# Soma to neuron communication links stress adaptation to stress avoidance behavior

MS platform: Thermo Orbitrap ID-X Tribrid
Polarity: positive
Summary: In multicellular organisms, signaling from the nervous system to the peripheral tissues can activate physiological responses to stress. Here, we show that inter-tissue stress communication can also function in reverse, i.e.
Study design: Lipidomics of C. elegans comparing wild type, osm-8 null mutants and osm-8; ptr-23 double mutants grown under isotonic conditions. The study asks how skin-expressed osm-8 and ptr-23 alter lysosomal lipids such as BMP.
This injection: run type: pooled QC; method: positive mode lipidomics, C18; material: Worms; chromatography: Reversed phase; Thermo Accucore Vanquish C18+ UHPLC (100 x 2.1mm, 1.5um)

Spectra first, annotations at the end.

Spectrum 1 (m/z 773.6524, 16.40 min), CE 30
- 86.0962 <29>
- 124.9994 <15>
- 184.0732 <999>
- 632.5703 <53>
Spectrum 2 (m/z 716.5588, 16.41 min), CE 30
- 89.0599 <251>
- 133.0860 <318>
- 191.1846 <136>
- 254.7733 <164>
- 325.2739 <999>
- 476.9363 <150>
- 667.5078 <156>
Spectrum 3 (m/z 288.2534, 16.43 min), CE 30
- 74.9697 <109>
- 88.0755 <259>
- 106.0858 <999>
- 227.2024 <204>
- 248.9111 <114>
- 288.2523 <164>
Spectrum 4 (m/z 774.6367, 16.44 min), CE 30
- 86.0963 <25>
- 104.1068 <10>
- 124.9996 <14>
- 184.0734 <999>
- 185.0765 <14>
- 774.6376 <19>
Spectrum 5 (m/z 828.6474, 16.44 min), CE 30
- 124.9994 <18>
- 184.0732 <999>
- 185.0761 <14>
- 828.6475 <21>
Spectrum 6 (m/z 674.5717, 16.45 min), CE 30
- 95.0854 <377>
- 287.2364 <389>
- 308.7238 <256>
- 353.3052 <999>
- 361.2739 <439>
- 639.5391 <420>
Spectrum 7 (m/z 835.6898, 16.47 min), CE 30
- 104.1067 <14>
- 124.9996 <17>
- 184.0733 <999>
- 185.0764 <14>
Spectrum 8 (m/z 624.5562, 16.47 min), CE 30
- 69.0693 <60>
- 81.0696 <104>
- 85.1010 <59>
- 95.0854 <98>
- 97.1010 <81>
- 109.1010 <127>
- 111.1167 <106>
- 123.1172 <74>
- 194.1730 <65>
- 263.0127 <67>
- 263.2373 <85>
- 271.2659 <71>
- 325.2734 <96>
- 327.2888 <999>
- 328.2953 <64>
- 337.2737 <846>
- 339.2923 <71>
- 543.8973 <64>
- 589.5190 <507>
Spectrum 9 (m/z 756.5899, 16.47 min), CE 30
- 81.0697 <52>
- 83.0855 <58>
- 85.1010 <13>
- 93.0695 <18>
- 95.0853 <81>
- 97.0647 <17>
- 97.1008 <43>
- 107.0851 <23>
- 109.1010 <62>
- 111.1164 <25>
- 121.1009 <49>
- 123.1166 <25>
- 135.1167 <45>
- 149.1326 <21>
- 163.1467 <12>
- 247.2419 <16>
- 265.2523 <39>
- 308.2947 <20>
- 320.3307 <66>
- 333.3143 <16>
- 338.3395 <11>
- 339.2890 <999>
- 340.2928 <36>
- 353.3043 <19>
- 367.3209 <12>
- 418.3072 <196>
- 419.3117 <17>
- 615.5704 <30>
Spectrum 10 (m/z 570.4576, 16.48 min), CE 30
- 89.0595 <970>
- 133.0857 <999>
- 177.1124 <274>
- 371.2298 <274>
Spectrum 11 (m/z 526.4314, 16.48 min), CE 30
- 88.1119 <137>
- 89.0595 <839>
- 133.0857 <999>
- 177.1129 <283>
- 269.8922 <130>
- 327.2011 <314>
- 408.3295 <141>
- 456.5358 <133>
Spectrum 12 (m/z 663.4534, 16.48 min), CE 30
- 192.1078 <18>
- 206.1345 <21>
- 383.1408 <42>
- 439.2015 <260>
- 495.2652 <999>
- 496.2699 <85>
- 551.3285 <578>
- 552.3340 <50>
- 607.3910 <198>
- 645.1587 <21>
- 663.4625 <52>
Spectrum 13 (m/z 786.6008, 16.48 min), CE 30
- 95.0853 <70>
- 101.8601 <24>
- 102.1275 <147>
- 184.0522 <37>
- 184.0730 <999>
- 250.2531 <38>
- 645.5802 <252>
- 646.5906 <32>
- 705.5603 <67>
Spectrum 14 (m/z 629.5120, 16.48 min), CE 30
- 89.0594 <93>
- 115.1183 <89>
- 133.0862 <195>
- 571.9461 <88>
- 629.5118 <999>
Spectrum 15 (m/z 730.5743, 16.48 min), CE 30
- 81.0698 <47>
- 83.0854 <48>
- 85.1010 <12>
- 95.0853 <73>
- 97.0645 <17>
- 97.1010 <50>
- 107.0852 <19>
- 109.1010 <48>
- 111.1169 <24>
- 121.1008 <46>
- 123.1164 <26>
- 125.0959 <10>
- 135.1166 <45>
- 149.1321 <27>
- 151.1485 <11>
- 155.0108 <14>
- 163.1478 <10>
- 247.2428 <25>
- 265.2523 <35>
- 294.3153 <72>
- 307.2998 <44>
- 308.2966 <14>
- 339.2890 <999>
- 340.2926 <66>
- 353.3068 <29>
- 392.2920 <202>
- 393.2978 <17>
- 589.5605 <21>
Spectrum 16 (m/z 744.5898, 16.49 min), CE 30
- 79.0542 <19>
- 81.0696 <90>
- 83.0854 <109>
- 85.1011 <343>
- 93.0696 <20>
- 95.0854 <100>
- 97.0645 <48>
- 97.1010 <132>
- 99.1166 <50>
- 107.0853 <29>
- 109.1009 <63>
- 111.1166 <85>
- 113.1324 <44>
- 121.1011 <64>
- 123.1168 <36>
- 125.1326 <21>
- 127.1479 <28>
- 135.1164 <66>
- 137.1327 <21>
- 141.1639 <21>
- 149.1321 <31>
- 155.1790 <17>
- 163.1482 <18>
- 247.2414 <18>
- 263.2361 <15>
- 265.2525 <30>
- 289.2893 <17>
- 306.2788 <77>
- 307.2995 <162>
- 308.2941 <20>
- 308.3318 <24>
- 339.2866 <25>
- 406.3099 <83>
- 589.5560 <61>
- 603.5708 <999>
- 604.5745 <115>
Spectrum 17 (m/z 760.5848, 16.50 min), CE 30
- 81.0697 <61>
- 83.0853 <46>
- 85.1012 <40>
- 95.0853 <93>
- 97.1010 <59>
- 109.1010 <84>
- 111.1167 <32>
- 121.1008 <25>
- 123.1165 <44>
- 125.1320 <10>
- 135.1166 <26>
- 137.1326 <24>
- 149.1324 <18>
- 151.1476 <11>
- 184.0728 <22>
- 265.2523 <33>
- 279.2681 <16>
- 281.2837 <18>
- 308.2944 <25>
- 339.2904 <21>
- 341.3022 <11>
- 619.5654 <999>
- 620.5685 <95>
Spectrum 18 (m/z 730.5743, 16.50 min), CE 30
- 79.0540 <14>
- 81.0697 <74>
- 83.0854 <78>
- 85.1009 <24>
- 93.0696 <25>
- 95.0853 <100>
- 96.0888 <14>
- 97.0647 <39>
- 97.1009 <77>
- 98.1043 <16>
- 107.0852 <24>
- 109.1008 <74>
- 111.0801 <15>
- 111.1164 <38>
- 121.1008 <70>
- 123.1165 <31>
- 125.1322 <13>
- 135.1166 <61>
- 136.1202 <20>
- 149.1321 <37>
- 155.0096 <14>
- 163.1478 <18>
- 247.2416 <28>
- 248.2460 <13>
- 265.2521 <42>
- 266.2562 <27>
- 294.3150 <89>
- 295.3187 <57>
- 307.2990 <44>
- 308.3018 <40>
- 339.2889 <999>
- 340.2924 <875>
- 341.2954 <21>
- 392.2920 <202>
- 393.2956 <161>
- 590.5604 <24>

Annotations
1 (773.6524): [M+H]+ of SM 39:1;O2, C44H89N2O6P.
2 (716.5588): Ion formula C40H79NO7P+; adduct and structure open. Class: Glycerophospholipids.
3 (288.2534): [M+H]+ of C16H33NO3: Lauryl diethanolamide, CCCCCCCCCCCC(=O)N(CCO)CCO, or an isomer much like it. Class: Fatty Acyls.
Possible structures for C16H33NO3 [M+H]+ (probability): 0.16 Lauryl diethanolamide, CCCCCCCCCCCC(=O)N(CCO)CCO; 0.84 not listed
4 (774.6367): [M+H]+ of PC O-36:1, C44H88NO7P (rule-based lipid annotation). Only the total of carbons and double bonds is known.
5 (828.6474): Best ion formula, uncertain: C47H91NO8P+.
6 (674.5717): C42H76NO5+; most likely C42H72O5 as [M+NH4]+. No structure assigned. Class: Glycerolipids.
7 (835.6898): Ion formula C46H96N2O8P+; adduct and structure open. Class: Glycerophospholipids.
8 (624.5562): Lipid: DG 17:0_18:2 (C38H70O5, [M+NH4]+). Chain lengths come from the fragments; sn-positions and double-bond positions are open.
9 (756.5899): [M+H]+ of PE O-38:3, C43H82NO7P.
10 (570.4576): C29H64NO9+; most likely C29H60O9 as [M+NH4]+. No structure assigned. Class: Organooxygen compounds.
Possible structures for C29H60O9 [M+NH4]+ (probability): 0.26 CCCCCCCCCCCC(C)OCCOCCOCCOCCOCCOCCOCCOCCO; 0.14 CCCCCCCCCCCCCOCCOCCOCCOCCOCCOCCOCCOCCO; 0.04 CCCCCCCCCCC(CC)OCCOCCOCCOCCOCCOCCOCCOCCO (in silico); 0.03 CCCCCCC(CCCCCC)OCCOCCOCCOCCOCCOCCOCCOCCO (in silico); 0.53 not listed
11 (526.4314): C27H60NO8+; most likely C27H56O8 as [M+NH4]+. No structure assigned. Class: Organooxygen compounds.
Possible structures for C27H56O8 [M+NH4]+ (probability): 0.19 CCCCCCCCCCCCCOCCOCCOCCOCCOCCOCCOCCO; 0.10 CCCCCCCCCCCC(C)OCCOCCOCCOCCOCCOCCOCCO (in silico); 0.71 not listed
12 (663.4534): C42H63O4P, seen as [M+H]+. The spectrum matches Tris(2,4-di-tert-butylphenyl)phosphate, c1(C(C)(C)C)cc(C(C)(C)C)ccc1OP(=O)(Oc1ccc(C(C)(C)C)cc1C(C)(C)C)Oc1ccc(C(C)(C)C)cc1C(C)(C)C (MSI level 2). Compound class: Organic acids and derivatives / Organic phosphoric acids and derivatives.
13 (786.6008): Ion formula C44H85NO8P+; adduct and structure open. Class: Glycerophospholipids.
14 (629.5120): Best ion formula, uncertain: C38H70NaO5+.
15 (730.5743): Ion formula C41H81NO7P+; adduct and structure open. Class: Glycerophospholipids.
16 (744.5898): Ion formula C42H83NO7P+; adduct and structure open. Class: Glycerophospholipids.
17 (760.5848): [M+H]+ of PE 37:1, C42H82NO8P (rule-based lipid annotation).
18 (730.5743): Ion formula C41H81NO7P+; adduct and structure open. Class: Glycerophospholipids.
